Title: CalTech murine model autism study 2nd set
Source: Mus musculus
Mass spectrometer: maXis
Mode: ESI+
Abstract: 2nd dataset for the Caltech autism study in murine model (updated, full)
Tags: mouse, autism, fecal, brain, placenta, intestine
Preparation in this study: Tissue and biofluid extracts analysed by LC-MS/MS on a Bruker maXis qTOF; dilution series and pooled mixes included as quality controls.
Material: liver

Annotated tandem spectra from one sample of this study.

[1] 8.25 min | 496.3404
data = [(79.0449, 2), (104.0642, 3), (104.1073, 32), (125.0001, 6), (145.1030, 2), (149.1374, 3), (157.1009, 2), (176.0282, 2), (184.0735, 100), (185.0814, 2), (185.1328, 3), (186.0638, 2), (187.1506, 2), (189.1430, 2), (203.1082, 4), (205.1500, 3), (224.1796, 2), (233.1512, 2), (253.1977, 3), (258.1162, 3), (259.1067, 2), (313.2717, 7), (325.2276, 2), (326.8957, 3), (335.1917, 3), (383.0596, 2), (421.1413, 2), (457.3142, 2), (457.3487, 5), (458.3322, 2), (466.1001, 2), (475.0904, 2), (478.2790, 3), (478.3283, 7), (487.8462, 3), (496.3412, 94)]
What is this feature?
Assigned ions: 184.0735 C5H15NO4P+, 104.1073 C5H14NO+. Level 3: LPC 16:0 | C24H50NO7P | [M+H]+. Branching and the place of the chain on the backbone are not determined.

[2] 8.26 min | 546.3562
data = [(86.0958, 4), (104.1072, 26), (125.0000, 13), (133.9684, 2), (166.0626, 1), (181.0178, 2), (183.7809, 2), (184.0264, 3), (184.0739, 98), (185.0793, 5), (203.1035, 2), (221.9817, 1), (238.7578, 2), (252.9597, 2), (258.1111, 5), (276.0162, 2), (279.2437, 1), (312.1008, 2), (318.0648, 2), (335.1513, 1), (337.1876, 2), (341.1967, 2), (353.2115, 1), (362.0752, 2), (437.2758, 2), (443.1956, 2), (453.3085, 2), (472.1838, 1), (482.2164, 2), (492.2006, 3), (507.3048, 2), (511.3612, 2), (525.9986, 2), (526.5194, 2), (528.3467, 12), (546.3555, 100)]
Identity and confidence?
Fragment formulas: 184.0739 C5H15NO4P+, 125.0000 C2H6O4P+, 104.1072 C5H14NO+. lysophosphatidylcholine; LPC 20:3; C28H52NO7P; [M+H]+.

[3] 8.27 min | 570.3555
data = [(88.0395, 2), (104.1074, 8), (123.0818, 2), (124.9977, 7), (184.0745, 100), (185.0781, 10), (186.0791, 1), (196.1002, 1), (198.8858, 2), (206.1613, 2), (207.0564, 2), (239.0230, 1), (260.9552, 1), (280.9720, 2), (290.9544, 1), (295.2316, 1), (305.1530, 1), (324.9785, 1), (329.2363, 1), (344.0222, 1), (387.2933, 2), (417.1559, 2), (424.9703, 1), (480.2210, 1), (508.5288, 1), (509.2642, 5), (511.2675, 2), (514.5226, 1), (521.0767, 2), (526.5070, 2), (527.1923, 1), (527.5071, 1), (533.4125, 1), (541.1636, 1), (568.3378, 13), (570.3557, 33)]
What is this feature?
Assigned ions: 184.0745 C5H15NO4P+, 104.1074 C5H14NO+. LPC 22:5, C30H52NO7P, [M+H]+; lysophosphatidylcholine by its class-specific fragments.

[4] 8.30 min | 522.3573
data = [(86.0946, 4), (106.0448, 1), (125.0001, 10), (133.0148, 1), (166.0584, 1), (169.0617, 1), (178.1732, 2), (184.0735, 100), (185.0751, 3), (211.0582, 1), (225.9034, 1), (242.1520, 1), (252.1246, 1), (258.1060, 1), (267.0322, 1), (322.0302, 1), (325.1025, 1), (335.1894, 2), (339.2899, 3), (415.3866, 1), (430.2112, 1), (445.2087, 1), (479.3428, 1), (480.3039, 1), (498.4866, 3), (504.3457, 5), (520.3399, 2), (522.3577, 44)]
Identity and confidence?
Peaks explained: 504.3457 C26H51NO6P+, 184.0735 C5H15NO4P+, 125.0001 C2H6O4P+. Ion formula C26H53NO7P+; adduct and structure open. Likely class: Glycerophospholipids.

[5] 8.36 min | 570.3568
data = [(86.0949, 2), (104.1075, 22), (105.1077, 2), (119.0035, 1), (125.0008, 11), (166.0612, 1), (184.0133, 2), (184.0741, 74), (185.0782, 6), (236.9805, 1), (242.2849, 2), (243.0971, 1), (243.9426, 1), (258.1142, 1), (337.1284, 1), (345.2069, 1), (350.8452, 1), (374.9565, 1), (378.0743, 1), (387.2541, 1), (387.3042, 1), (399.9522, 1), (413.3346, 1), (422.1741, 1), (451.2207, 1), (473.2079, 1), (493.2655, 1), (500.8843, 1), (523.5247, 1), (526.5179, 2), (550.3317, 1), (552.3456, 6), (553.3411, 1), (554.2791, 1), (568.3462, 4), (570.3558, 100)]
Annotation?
LPC 22:5, C30H52NO7P, [M+H]+; lysophosphatidylcholine by its class-specific fragments.

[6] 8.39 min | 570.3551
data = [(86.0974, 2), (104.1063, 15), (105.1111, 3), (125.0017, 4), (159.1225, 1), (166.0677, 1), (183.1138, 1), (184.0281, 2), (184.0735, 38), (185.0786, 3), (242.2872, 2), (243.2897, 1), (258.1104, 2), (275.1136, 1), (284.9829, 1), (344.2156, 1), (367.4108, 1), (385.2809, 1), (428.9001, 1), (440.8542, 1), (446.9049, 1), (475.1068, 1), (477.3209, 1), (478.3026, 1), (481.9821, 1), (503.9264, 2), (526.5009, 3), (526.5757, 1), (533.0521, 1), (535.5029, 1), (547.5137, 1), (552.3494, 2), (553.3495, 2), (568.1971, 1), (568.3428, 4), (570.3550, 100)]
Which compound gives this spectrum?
Fragments: 184.0735 C5H15NO4P+, 104.1063 C5H14NO+, 86.0974 C5H12N+. Level 3: LPC 22:5 | C30H52NO7P | [M+H]+.

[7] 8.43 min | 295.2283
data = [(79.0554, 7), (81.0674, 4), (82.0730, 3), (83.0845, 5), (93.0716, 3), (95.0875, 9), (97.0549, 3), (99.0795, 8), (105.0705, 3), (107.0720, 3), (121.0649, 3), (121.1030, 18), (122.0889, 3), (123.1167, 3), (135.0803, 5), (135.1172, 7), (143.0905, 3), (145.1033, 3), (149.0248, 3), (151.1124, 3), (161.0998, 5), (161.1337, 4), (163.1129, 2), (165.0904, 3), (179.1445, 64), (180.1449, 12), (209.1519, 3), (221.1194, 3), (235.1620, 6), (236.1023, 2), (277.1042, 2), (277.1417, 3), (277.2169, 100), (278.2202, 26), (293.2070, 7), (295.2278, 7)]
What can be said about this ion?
Main product ions: 277.2169 C18H29O2+, 179.1445 C12H19O+, 99.0795 C6H11O+. Ion C18H31O3+, likely [M+H]+ of C18H30O3; structure open.

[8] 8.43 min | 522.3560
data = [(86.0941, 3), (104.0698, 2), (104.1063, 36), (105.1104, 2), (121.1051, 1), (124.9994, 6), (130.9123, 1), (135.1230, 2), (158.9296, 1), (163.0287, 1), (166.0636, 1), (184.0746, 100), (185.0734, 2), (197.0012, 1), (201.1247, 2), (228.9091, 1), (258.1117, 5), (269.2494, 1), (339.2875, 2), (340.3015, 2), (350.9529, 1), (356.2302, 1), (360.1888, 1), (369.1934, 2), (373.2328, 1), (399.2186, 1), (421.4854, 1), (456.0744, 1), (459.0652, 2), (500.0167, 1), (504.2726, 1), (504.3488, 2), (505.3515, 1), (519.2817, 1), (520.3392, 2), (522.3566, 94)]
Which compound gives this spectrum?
Fragments: 184.0746 C5H15NO4P+, 124.9994 C2H6O4P+, 104.1063 C5H14NO+. Fragments are those of a lysophosphatidylcholine. Mass fits LPC 18:1, C26H52NO7P, as [M+H]+.

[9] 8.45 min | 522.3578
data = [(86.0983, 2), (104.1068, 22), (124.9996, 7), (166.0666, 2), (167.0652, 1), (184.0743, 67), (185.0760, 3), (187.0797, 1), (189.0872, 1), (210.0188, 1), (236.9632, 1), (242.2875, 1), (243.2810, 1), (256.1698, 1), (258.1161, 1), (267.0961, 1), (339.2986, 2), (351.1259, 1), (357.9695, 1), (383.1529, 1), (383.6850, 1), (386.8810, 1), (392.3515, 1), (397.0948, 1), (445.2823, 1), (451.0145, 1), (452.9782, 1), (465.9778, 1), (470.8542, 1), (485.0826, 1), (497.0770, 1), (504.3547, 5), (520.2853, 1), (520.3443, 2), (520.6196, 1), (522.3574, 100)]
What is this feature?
Fragments: 184.0743 C5H15NO4P+, 104.1068 C5H14NO+. LPC 18:1, C26H52NO7P, [M+H]+; lysophosphatidylcholine by its class-specific fragments. Double-bond position and branching are not determined.

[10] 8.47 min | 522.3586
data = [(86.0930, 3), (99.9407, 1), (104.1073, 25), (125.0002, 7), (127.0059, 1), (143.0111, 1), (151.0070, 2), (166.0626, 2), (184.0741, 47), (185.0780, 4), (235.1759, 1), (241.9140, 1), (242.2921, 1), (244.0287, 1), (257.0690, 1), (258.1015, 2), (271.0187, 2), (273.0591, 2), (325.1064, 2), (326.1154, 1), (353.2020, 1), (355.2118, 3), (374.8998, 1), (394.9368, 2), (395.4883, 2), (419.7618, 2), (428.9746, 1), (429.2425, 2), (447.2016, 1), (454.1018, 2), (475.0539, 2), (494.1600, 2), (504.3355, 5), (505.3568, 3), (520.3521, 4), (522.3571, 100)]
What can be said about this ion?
Peaks explained: 184.0741 C5H15NO4P+, 125.0002 C2H6O4P+, 104.1073 C5H14NO+. LPC 18:1, C26H52NO7P, [M+H]+; lysophosphatidylcholine by its class-specific fragments.

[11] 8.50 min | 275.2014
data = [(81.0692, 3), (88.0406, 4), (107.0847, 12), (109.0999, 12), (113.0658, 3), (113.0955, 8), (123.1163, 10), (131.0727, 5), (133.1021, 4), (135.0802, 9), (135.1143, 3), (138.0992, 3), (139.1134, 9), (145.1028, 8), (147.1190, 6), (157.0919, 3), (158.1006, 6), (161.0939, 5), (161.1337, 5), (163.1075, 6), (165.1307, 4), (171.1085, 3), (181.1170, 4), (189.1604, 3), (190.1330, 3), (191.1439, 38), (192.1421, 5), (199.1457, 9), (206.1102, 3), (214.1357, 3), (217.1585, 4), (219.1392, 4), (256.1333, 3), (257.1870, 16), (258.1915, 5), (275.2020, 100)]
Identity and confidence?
Fragment formulas: 191.1439 C13H19O+, 123.1163 C9H15+, 107.0847 C8H11+. Ion formula C18H27O2+; adduct and structure open.
Chance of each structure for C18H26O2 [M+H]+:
CC(=O)C=CC=C(C)C=CC1C(C)=CC(O)CC1(C)C: 0.21
Tanzawaic acid B, CC1CC(C)C2C(C=CC(C)C2C=CC=CC(=O)O)C1: 0.06
CC(=O)C=CC=C(C)C=CC1=C(C)C(O)CCC1(C)C: 0.05
other: 0.68

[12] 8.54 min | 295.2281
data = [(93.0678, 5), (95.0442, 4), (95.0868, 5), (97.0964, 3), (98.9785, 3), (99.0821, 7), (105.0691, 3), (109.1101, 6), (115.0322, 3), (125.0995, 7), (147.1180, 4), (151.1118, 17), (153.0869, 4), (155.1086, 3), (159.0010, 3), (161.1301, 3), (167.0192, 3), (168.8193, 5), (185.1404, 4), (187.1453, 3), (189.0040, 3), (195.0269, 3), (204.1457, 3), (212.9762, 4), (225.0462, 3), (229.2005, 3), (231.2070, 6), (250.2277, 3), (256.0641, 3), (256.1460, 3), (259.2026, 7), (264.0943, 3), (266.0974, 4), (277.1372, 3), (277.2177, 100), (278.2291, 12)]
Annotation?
Main product ions: 277.2177 C18H29O2+, 151.1118 C10H15O+, 147.1180 C11H15+, 95.0868 C7H11+. Ion formula C18H31O3+; adduct and structure open. Likely class: Fatty Acyls.

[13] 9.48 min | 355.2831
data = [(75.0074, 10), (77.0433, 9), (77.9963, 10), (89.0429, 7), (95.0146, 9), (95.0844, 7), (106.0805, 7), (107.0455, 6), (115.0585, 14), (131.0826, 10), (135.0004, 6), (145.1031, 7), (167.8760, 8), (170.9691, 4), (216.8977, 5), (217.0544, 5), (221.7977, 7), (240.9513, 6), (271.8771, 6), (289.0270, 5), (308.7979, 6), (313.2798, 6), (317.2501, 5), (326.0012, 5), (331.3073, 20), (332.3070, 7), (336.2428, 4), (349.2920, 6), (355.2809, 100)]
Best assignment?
Unassigned.

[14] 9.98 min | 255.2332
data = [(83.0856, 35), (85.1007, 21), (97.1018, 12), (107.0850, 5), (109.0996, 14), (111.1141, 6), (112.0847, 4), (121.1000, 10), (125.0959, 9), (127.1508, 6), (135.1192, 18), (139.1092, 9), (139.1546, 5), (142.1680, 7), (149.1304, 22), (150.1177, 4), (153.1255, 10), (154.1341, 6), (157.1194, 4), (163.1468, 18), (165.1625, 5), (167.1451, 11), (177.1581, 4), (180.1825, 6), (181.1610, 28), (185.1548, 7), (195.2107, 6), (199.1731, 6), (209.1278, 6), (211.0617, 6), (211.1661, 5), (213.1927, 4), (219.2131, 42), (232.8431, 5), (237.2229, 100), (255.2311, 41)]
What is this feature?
Fragment formulas: 237.2229 C16H29O+, 219.2131 C16H27+, 85.1007 C6H13+, 83.0856 C6H11+. Ion formula C16H31O2+; adduct and structure open.

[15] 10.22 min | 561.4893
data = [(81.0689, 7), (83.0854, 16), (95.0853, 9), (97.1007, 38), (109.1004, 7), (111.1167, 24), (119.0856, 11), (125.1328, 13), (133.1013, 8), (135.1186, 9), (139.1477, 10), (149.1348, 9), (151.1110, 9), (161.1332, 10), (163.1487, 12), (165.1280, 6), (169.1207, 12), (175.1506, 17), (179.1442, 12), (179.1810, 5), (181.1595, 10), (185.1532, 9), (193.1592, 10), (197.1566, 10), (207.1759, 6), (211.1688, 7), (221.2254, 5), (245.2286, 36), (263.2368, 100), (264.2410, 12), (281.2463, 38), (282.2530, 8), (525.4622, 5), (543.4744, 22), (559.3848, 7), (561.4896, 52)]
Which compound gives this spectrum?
Peaks explained: 281.2463 C18H33O2+, 263.2368 C18H31O+, 245.2286 C18H29+, 97.1007 C7H13+. Ion formula C36H65O4+; adduct and structure open.

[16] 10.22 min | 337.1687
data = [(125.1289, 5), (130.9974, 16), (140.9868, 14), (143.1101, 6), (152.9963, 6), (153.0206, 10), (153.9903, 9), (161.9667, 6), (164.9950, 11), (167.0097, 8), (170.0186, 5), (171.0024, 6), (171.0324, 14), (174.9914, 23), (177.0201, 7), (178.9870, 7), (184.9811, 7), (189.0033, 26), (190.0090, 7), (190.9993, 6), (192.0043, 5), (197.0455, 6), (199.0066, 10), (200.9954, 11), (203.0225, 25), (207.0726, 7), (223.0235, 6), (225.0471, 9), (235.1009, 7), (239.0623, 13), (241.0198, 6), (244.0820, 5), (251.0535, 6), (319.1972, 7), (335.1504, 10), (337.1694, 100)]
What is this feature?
No confident match or formula.

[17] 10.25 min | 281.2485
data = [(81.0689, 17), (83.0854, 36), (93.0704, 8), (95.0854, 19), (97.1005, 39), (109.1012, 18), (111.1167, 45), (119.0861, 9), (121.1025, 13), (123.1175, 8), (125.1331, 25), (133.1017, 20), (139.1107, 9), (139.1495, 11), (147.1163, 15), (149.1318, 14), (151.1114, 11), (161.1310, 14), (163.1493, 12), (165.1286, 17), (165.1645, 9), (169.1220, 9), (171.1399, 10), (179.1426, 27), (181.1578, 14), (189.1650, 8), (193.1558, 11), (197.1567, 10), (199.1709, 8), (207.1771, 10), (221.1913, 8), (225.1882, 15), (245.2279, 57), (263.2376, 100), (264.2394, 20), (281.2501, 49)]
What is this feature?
Peaks explained: 263.2376 C18H31O+, 245.2279 C18H29+, 111.1167 C8H15+, 97.1005 C7H13+. Ion formula C18H33O2+; adduct and structure open. Likely class: Fatty Acyls.

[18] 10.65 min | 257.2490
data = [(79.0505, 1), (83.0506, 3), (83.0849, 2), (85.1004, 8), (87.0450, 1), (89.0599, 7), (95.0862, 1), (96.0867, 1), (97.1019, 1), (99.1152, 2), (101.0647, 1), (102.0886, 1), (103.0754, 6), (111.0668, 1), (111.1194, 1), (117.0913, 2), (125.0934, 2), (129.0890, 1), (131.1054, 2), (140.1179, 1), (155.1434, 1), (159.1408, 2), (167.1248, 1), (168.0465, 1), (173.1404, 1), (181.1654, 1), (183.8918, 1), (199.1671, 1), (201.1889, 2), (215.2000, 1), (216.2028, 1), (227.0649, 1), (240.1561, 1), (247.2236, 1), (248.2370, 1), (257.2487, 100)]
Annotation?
Fragment formulas: 103.0754 C5H11O2+, 85.1004 C6H13+. Ion formula C16H33O2+; adduct and structure open. May be an in-source fragment.
